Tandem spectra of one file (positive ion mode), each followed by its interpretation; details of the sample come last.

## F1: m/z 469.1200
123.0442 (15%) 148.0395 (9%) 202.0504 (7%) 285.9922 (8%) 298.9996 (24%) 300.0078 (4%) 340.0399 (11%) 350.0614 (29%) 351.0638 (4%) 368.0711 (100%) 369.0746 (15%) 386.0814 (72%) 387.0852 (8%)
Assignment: No annotation. tR 7.2 min.

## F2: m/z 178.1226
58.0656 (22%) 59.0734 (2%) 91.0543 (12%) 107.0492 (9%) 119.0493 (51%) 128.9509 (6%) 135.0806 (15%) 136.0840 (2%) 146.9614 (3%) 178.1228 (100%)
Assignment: The ion is C11H16NO+. tR 7.4 min.
Structure candidates for C11H16NO [M]+, most likely first: (3-formylphenyl)methyl-trimethylazanium, C[N+](C)(C)Cc1cccc(C=O)c1: 34%; (2-formylphenyl)methyl-trimethylazanium, C[N+](C)(C)Cc1ccccc1C=O: 27%; trimethyl(phenacyl)azanium, C[N+](C)(C)CC(=O)c1ccccc1: 16%; (4-formylphenyl)methyl-trimethylazanium, C[N+](C)(C)Cc1ccc(C=O)cc1: 4%; not listed: 19%
Assigned peaks: 58.0656: C3H8N+; 91.0543: C7H7+; 107.0492: C7H7O+; 119.0493: C8H7O+; 135.0806: C9H11O+; 178.1228: C11H16NO+ precursor

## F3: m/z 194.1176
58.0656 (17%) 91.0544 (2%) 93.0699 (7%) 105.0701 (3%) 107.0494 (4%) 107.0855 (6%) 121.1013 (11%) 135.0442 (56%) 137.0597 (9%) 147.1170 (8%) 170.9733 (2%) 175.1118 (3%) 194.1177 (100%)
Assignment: The ion is C11H16NO2+. tR 7.0 min.
Structure candidates for C11H16NO2 [M]+, most likely first: (4-carboxyphenyl)methyl-trimethylazanium, C[N+](C)(C)Cc1ccc(C(=O)O)cc1: 36%; (3-carboxyphenyl)methyl-trimethylazanium, C[N+](C)(C)Cc1cccc(C(=O)O)c1: 4%; not listed: 60%
Assigned peaks: 58.0656: C3H8N+; 91.0544: C7H7+; 93.0699: C7H9+; 105.0701: C8H9+; 107.0494: C7H7O+; 107.0855: C8H11+; 121.1013: C9H13+; 135.0442: C8H7O2+; 137.0597: C8H9O2+; 194.1177: C11H16NO2+ precursor

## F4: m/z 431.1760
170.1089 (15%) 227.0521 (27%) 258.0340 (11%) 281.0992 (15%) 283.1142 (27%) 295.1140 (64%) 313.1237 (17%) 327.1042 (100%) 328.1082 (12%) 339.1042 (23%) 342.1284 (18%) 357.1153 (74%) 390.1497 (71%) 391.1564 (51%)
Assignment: No confident match or formula. tR 7.0 min.

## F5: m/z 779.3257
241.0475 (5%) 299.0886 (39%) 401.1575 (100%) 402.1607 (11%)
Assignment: The ion is C40H52NaO14+. Class: Coumarins and derivatives. tR 6.2 min.
Assigned peaks: 241.0475: C12H10NaO4+; 299.0886: C15H16NaO5+; 401.1575: C20H26NaO7+

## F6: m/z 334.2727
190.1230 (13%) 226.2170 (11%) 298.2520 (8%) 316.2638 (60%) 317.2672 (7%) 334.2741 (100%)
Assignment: The ion is C21H36NO2+. tR 7.4 min.
Assigned peaks: 190.1230: C12H16NO+; 226.2170: C14H28NO+; 298.2520: C21H32N+; 316.2638: C21H34NO+; 334.2741: C21H36NO2+ precursor

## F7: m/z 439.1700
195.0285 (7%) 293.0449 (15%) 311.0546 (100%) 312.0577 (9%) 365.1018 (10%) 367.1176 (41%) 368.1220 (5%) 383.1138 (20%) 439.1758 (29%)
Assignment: Unassigned. tR 7.2 min.

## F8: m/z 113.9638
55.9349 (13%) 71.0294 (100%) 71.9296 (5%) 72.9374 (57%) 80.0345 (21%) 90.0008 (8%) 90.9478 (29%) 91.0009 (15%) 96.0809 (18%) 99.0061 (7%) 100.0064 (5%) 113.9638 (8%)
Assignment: No confident match or formula. tR 6.8 min.

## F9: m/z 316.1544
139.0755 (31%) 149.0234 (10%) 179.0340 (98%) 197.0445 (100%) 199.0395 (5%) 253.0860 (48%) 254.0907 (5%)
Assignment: Unknown. tR 6.3 min.

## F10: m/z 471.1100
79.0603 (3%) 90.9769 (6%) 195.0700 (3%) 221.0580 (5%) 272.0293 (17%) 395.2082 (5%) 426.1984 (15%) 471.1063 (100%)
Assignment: Not annotated. tR 6.5 min.

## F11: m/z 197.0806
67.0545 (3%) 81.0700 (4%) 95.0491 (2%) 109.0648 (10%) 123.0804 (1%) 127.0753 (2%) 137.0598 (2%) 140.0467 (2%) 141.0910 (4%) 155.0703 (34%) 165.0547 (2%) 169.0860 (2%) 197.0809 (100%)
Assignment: The ion is C10H13O4+. Possibly formed in the source. tR 6.3 min.
Assigned peaks: 67.0545: C5H7+; 81.0700: C6H9+; 95.0491: C6H7O+; 109.0648: C7H9O+; 123.0804: C8H11O+; 127.0753: C7H11O2+; 137.0598: C8H9O2+; 141.0910: C8H13O2+; 155.0703: C8H11O3+; 165.0547: C9H9O3+; 169.0860: C9H13O3+; 197.0809: C10H13O4+ precursor

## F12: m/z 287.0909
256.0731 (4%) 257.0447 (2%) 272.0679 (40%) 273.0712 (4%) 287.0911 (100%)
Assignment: The ion is C16H15O5+. Possibly formed in the source. tR 7.1 min.
Assigned peaks: 257.0447: C14H9O5+; 272.0679: C15H12O5+•; 287.0911: C16H15O5+ precursor

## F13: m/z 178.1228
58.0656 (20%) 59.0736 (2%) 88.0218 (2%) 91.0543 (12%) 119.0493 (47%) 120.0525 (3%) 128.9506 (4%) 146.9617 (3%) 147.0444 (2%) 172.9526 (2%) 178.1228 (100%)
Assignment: The ion is C11H16NO+. tR 7.1 min.
Structure candidates for C11H16NO [M]+, most likely first: (3-formylphenyl)methyl-trimethylazanium, C[N+](C)(C)Cc1cccc(C=O)c1: 34%; (2-formylphenyl)methyl-trimethylazanium, C[N+](C)(C)Cc1ccccc1C=O: 27%; trimethyl(phenacyl)azanium, C[N+](C)(C)CC(=O)c1ccccc1: 16%; (4-formylphenyl)methyl-trimethylazanium, C[N+](C)(C)Cc1ccc(C=O)cc1: 4%; not listed: 19%
Assigned peaks: 58.0656: C3H8N+; 91.0543: C7H7+; 119.0493: C8H7O+; 178.1228: C11H16NO+ precursor

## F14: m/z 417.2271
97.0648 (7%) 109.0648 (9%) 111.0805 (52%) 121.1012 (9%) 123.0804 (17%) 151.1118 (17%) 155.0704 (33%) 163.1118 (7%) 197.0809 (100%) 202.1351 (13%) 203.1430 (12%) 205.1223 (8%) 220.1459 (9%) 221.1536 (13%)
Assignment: The ion is C24H33O6+. tR 6.3 min.
Structure candidates, most likely first: Penicyrone B, COc1c(C)c(C(C)(O)C=C(C)C(O)C(C)=CC2(C)OC(C)C3(C)OC23)oc(=O)c1C as [M+H-H2O]+: 30%; Verrucosidin, COc1c(C)c(C2(C)OC2C(C)=CC(C)=CC2(C)OC(C)C3(C)OC23)oc(=O)c1C as [M+H]+: 23%; Verrucosidinol, COc1c(C)c(C(C)(O)C(O)C(C)=CC(C)=CC2(C)OC(C)C3(C)OC23)oc(=O)c1C as [M+H-H2O]+: 17%; Methyl norpenicyrone, COc1cc(=O)oc(C(C)(O)C=C(C)C(OC)C(C)=CC2(C)OC(C)C3(C)OC23)c1C as [M+H-H2O]+: 6%; not listed: 24%
Assigned peaks: 97.0648: C6H9O+; 109.0648: C7H9O+; 111.0805: C7H11O+; 121.1012: C9H13+; 123.0804: C8H11O+; 151.1118: C10H15O+; 155.0704: C8H11O3+; 163.1118: C11H15O+; 197.0809: C10H13O4+; 202.1351: C14H18O+•; 203.1430: C14H19O+; 205.1223: C13H17O2+; 221.1536: C14H21O2+

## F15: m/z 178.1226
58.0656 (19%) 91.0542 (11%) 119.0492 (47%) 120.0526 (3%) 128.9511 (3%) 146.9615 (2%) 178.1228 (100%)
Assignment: The ion is C11H16NO+. tR 6.3 min.
Structure candidates for C11H16NO [M]+, most likely first: (3-formylphenyl)methyl-trimethylazanium, C[N+](C)(C)Cc1cccc(C=O)c1: 34%; (2-formylphenyl)methyl-trimethylazanium, C[N+](C)(C)Cc1ccccc1C=O: 27%; trimethyl(phenacyl)azanium, C[N+](C)(C)CC(=O)c1ccccc1: 16%; (4-formylphenyl)methyl-trimethylazanium, C[N+](C)(C)Cc1ccc(C=O)cc1: 4%; not listed: 19%
Assigned peaks: 58.0656: C3H8N+; 91.0542: C7H7+; 119.0492: C8H7O+; 178.1228: C11H16NO+ precursor

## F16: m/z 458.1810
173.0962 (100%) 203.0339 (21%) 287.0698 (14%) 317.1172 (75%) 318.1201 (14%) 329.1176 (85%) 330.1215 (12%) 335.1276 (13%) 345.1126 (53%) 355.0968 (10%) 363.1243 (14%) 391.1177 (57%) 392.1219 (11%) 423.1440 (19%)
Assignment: Level 3: C24H24O8 | [M+NH4]+ | Butyrolactone III or isomer | COC(=O)C1(Cc2ccc(O)c(CC3OC3(C)C)c2)OC(=O)C(O)=C1c1ccc(O)cc1. tR 6.6 min.
Assigned peaks: 173.0962: C12H13O+; 203.0339: C11H7O4+; 317.1172: C21H17O3+; 329.1176: C22H17O3+; 335.1276: C21H19O4+; 345.1126: C22H17O4+; 355.0968: C23H15O4+; 363.1243: C22H19O5+; 391.1177: C23H19O6+; 423.1440: C24H23O7+

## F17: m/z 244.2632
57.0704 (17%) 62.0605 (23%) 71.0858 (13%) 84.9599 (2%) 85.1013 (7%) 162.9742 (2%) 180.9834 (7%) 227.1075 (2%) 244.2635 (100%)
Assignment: Likely formula C15H33NO ([M+H]+, ion C15H34NO+). tR 7.6 min.
Structure candidates for C15H33NO [M+H]+, most likely first: 2-(tridecan-2-ylamino)ethanol, CCCCCCCCCCCC(C)NCCO: 15%; not listed: 85%
Assigned peaks: 57.0704: C4H9+; 62.0605: C2H8NO+; 71.0858: C5H11+; 85.1013: C6H13+; 244.2635: C15H34NO+ precursor

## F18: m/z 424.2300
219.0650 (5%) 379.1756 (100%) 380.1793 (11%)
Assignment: No annotation. tR 6.2 min.

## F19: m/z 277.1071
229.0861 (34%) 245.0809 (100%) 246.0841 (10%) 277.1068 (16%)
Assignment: Likely formula C15H16O5 ([M+H]+, ion C15H17O5+). tR 6.7 min.
Structure candidates for C15H16O5 [M+H]+, most likely first: C=C(C)C(Cc1cc2ccc(=O)oc2cc1OC)OO: 8%; COc1cc2oc(=O)ccc2cc1C=CC(C)(C)OO (in silico): 7%; not listed: 85%
Assigned peaks: 229.0861: C14H13O3+; 245.0809: C14H13O4+; 277.1068: C15H17O5+ precursor

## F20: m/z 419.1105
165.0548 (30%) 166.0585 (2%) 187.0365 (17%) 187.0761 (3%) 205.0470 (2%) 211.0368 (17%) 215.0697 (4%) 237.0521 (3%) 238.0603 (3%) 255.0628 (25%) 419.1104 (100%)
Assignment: Likely formula C22H20O7 ([M+Na]+, ion C22H20NaO7+). tR 7.7 min.
Structure candidates for C22H20O7 [M+Na]+, most likely first: CC=CC1=CC2=CC(=O)C(C)(OC(=O)c3c(C)cc(O)cc3OC)C(=O)C2=CO1: 30%; not listed: 70%
Assigned peaks: 165.0548: C9H9O3+; 187.0365: C9H8NaO3+; 187.0761: C12H11O2+; 205.0470: C9H10NaO4+; 211.0368: C11H8NaO3+; 215.0697: C13H11O3+; 237.0521: C13H10NaO3+; 238.0603: C13H11NaO3+•; 255.0628: C13H12NaO4+; 419.1104: C22H20NaO7+ precursor

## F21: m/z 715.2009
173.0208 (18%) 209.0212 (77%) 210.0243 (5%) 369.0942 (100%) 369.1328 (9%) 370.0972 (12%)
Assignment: No confident match or formula. tR 7.9 min.

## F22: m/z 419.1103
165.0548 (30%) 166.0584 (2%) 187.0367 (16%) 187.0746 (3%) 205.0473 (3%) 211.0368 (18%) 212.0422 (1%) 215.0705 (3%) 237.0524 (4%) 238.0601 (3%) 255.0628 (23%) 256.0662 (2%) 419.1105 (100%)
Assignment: Likely formula C22H20O7 ([M+Na]+, ion C22H20NaO7+). tR 7.8 min.
Structure candidates for C22H20O7 [M+Na]+, most likely first: CC=CC1=CC2=CC(=O)C(C)(OC(=O)c3c(C)cc(O)cc3OC)C(=O)C2=CO1: 30%; not listed: 70%
Assigned peaks: 165.0548: C9H9O3+; 187.0367: C9H8NaO3+; 187.0746: C12H11O2+; 205.0473: C9H10NaO4+; 211.0368: C11H8NaO3+; 215.0705: C13H11O3+; 237.0524: C13H10NaO3+; 255.0628: C13H12NaO4+; 419.1105: C22H20NaO7+ precursor

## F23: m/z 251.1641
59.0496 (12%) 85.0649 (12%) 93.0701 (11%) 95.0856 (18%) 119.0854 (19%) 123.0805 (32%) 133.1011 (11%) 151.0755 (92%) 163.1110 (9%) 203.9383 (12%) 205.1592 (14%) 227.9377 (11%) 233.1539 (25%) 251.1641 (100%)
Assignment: The ion is C15H23O3+. tR 7.6 min.
Assigned peaks: 59.0496: C3H7O+; 85.0649: C5H9O+; 93.0701: C7H9+; 95.0856: C7H11+; 119.0854: C9H11+; 123.0805: C8H11O+; 133.1011: C10H13+; 151.0755: C9H11O2+; 163.1110: C11H15O+; 205.1592: C14H21O+; 233.1539: C15H21O2+; 251.1641: C15H23O3+ precursor

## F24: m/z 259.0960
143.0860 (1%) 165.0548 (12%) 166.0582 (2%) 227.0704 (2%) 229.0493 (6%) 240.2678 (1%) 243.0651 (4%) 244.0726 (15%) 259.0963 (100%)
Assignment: The ion is C15H15O4+. tR 7.9 min.
Assigned peaks: 143.0860: C11H11+; 165.0548: C9H9O3+; 227.0704: C14H11O3+; 229.0493: C13H9O4+; 243.0651: C14H11O4+; 244.0726: C14H12O4+•; 259.0963: C15H15O4+ precursor

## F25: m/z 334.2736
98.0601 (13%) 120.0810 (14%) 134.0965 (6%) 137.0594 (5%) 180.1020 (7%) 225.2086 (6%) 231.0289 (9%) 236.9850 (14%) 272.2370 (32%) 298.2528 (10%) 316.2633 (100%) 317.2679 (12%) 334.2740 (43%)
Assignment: Likely formula C21H35NO2 ([M+H]+, ion C21H36NO2+). tR 7.7 min.
Assigned peaks: 98.0601: C5H8NO+; 120.0810: C8H10N+; 134.0965: C9H12N+; 137.0594: C8H9O2+; 180.1020: C10H14NO2+; 272.2370: C19H30N+; 298.2528: C21H32N+; 316.2633: C21H34NO+; 334.2740: C21H36NO2+ precursor

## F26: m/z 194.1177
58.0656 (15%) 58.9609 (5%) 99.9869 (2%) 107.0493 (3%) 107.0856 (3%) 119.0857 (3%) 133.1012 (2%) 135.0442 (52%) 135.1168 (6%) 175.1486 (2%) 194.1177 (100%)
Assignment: The ion is C11H16NO2+. tR 6.4 min.
Structure candidates for C11H16NO2 [M]+, most likely first: (4-carboxyphenyl)methyl-trimethylazanium, C[N+](C)(C)Cc1ccc(C(=O)O)cc1: 30%; not listed: 70%
Assigned peaks: 58.0656: C3H8N+; 107.0493: C7H7O+; 107.0856: C8H11+; 119.0857: C9H11+; 133.1012: C10H13+; 135.0442: C8H7O2+; 135.1168: C10H15+; 194.1177: C11H16NO2+ precursor

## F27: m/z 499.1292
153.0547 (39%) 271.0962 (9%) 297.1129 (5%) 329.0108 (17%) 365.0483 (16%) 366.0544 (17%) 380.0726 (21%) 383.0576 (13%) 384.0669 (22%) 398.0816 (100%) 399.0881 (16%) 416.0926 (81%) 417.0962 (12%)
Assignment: Unassigned. tR 7.1 min.

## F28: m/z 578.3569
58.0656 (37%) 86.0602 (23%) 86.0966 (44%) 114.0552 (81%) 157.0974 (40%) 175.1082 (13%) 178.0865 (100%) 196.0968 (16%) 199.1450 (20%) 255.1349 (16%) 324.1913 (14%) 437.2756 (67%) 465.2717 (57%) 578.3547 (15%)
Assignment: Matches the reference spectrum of destruxin A. Formula C29H47N5O7, ion [M+H]+, structure O=C1C(C(C)CC)NC(=O)C2CCCN2C(=O)C(CC=C)OC(=O)CCNC(=O)C(C)N(C)C(=O)C(C(C)C)N1C. Regioisomers cannot be ruled out by MS2. tR 7.5 min.
Assigned peaks: 58.0656: C3H8N+; 86.0602: C4H8NO+; 86.0966: C5H12N+; 114.0552: C5H8NO2+; 157.0974: C7H13N2O2+; 175.1082: C7H15N2O3+; 178.0865: C10H12NO2+; 196.0968: C10H14NO3+; 199.1450: C10H19N2O2+; 255.1349: C12H19N2O4+; 324.1913: C16H26N3O4+; 437.2756: C22H37N4O5+; 465.2717: C23H37N4O6+; 578.3547: C29H48N5O7+ precursor

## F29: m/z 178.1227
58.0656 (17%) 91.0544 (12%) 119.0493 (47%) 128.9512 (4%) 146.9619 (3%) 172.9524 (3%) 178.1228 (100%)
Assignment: The ion is C11H16NO+. tR 6.9 min.
Structure candidates for C11H16NO [M]+, most likely first: (3-formylphenyl)methyl-trimethylazanium, C[N+](C)(C)Cc1cccc(C=O)c1: 34%; (2-formylphenyl)methyl-trimethylazanium, C[N+](C)(C)Cc1ccccc1C=O: 27%; trimethyl(phenacyl)azanium, C[N+](C)(C)CC(=O)c1ccccc1: 16%; (4-formylphenyl)methyl-trimethylazanium, C[N+](C)(C)Cc1ccc(C=O)cc1: 4%; not listed: 19%
Assigned peaks: 58.0656: C3H8N+; 91.0544: C7H7+; 119.0493: C8H7O+; 178.1228: C11H16NO+ precursor

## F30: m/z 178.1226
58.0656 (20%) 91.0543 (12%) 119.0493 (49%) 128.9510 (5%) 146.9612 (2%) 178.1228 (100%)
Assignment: The ion is C11H16NO+. tR 6.4 min.
Structure candidates for C11H16NO [M]+, most likely first: (3-formylphenyl)methyl-trimethylazanium, C[N+](C)(C)Cc1cccc(C=O)c1: 34%; (2-formylphenyl)methyl-trimethylazanium, C[N+](C)(C)Cc1ccccc1C=O: 27%; trimethyl(phenacyl)azanium, C[N+](C)(C)CC(=O)c1ccccc1: 16%; (4-formylphenyl)methyl-trimethylazanium, C[N+](C)(C)Cc1ccc(C=O)cc1: 4%; not listed: 19%
Assigned peaks: 58.0656: C3H8N+; 91.0543: C7H7+; 119.0493: C8H7O+; 178.1228: C11H16NO+ precursor

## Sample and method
Instrument: Q-Exactive plus
Run type: standard
Material: NIH standard mixture
Method: MS1 resolution 17K, TOP4
Dose: concentration level 1
Dataset: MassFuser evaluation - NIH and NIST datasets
